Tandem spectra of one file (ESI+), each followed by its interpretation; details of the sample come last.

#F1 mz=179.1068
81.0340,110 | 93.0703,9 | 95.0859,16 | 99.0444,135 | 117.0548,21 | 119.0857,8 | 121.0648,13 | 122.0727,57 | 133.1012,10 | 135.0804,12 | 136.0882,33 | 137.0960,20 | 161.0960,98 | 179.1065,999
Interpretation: Composition C11H15O2+; not identified further. (p = 1.00). Eluted at 0.9 min.
Assigned peaks: 81.0340: C5H5O+ (C6H10O lost) | 93.0703: C7H9+ (C4H6O2 lost) | 95.0859: C7H11+ (C4H4O2 lost) | 99.0444: C5H7O2+ (C6H8 lost) | 119.0857: C9H11+ (C2H4O2 lost) | 121.0648: C8H9O+ (C3H6O lost) | 122.0727: C8H10O+• | 136.0882: C9H12O+• | 161.0960: C11H13O+ (H2O lost) | 179.1065: C11H15O2+ precursor

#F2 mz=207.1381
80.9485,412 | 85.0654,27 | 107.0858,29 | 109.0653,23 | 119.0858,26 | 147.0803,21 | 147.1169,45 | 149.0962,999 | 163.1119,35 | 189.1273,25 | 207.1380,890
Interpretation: Composition C13H19O2+; not identified further. (p = 1.00). Eluted at 0.8 min.

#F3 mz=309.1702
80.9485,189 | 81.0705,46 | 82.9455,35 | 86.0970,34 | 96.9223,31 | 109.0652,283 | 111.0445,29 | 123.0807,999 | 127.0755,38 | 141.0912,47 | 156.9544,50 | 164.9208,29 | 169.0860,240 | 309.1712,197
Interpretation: Composition C17H25O5+; not identified further. (p = 0.98). Eluted at 0.7 min.
Assigned peaks: 81.0705: C6H9+ | 109.0652: C7H9O+ | 141.0912: C8H13O2+ | 169.0860: C9H13O3+ | 309.1712: C17H25O5+ precursor

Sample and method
Source given for the study: environmental samples
Instrument: Q Exactive
Run details: material: seawater dissolved organic matter; extract: PPL solid-phase extraction; method: positive mode
Data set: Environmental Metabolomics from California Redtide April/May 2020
